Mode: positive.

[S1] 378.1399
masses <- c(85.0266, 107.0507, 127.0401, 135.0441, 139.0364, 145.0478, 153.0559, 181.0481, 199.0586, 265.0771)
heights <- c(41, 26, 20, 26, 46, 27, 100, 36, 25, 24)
ann <- c("C4H5O2+", "C7H7O+", "C6H7O3+", "C8H7O2+", NA, "C6H9O4+", "C8H9O3+", "C9H9O4+", "C9H11O5+", NA)
Result: Composition C15H24NO10+; not identified further. Estimated probability 1.00. tR 50 s.

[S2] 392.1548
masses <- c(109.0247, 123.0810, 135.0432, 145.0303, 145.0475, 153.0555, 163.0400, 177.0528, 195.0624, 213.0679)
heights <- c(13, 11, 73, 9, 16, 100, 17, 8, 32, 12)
ann <- c(NA, "C8H11O+", "C8H7O2+", "C9H5O2+", NA, "C8H9O3+", "C9H7O3+", "C10H9O3+", NA, NA)
Result: Composition C16H26NO10+; not identified further. Estimated probability 0.94. tR 102 s.

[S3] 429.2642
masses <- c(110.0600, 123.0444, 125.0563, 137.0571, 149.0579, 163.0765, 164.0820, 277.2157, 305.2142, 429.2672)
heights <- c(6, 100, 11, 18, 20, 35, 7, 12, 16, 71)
ann <- c(NA, "C7H7O2+", NA, NA, "C9H9O2+", "C10H11O2+", NA, "C18H29O2+", "C19H29O3+", "C26H37O5+ precursor")
Result: C26H37O5+; most likely C26H36O5 as [M+H]+. No structure assigned. Estimated probability 0.90. tR 212 s.

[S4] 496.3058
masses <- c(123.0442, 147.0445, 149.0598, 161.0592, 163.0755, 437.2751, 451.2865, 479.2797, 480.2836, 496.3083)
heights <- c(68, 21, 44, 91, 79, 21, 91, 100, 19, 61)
ann <- c("C7H7O2+", "C9H7O2+", "C9H9O2+", "C10H9O2+", "C10H11O2+", NA, "C29H39O4+", "C30H39O5+", NA, "C30H42NO5+ precursor")
Result: Composition C30H42NO5+; not identified further. Another ion of the same compound would help confirm this. Estimated probability 0.95. tR 214 s.

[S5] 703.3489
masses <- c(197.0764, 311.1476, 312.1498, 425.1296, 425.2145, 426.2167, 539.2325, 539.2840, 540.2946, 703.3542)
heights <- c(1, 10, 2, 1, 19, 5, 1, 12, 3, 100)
ann <- c("C8H14NaO4+", NA, NA, NA, NA, NA, NA, "C26H44NaO10+", NA, "C32H56NaO15+ precursor")
Result: CCC(C)C(OC(C)=O)C(=O)OC(C(=O)OC(C(=O)OC(C(=O)OCC(O)C(O)C(O)C(O)CO)C(C)CC)C(C)CC)C(C)CC or a close isomer (C32H56O15, [M+Na]+). Likely class: Peptidomimetics. Estimated probability 1.00. tR 226 s.
Structure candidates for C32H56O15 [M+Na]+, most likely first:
  CCC(C)C(OC(C)=O)C(=O)OC(C(=O)OC(C(=O)OC(C(=O)OCC(O)C(O)C(O)C(O)CO)C(C)CC)C(C)CC)C(C)CC, p=0.42
  not listed, p=0.58

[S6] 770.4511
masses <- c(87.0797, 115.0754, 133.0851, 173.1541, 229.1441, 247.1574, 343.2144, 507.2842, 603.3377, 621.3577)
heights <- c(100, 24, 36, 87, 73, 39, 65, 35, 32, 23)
ann <- c("C5H11O+", "C6H11O2+", "C6H13O3+", "C10H21O2+", "C12H21O4+", NA, NA, "C24H43O11+", NA, NA)
Result: Composition C36H68NO16+; not identified further. Likely class: Peptidomimetics. Estimated probability 0.99. tR 236 s.

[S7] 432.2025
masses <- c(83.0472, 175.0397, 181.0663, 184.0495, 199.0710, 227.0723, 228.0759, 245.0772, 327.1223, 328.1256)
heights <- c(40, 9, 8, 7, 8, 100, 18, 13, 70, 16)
ann <- c(NA, "C10H7O3+", "C13H9O+", NA, NA, "C14H11O3+", NA, NA, "C19H19O5+", NA)
Result: Composition C23H30NO7+; not identified further. Estimated probability 0.99. tR 244 s.

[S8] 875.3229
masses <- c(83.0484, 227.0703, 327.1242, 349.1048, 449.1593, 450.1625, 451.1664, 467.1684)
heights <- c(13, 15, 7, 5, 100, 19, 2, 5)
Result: Composition C48H52NaO14+; not identified further. Likely class: Coumarins and derivatives. Estimated probability 1.00. tR 248 s.

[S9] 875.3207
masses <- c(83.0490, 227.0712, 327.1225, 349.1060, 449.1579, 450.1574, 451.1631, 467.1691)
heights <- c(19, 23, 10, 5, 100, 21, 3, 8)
ann <- c("C5H7O+", "C14H11O3+", NA, NA, NA, NA, NA, NA)
Result: Composition C48H52NaO14+; not identified further. Likely class: Coumarins and derivatives. Estimated probability 1.00. tR 251 s.

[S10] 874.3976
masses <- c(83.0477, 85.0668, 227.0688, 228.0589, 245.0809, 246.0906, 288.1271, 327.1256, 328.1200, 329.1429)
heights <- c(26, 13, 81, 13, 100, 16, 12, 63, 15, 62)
ann <- c("C5H7O+", NA, "C14H11O3+", NA, "C14H13O4+", "C17H12NO+", "C9H22NO9+", NA, NA, "C12H25O10+")
Result: Composition C48H60NO14+; not identified further. Estimated probability 1.00. tR 255 s.

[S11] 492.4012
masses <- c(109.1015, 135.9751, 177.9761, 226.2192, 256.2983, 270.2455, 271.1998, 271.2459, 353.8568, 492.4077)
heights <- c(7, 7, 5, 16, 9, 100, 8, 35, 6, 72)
ann <- c("C8H13+", NA, NA, "C14H28NO+", "C17H38N+", "C16H32NO2+", NA, NA, NA, "C28H55NNaO4+ precursor")
Result: C28H55NNaO4+; most likely C28H55NO4 as [M+Na]+. No structure assigned. Likely class: Fatty Acyls. Another ion of the same compound would help confirm this. Estimated probability 0.92. tR 324 s.

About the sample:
Instrument: Maxis II HD Bruker q-TOF
Material: (E)-1-[2-(hydroxymethyl)pyrrolidin-1-yl]-2-methyldec-8-ene-1,3-dione
Run type: standard
Data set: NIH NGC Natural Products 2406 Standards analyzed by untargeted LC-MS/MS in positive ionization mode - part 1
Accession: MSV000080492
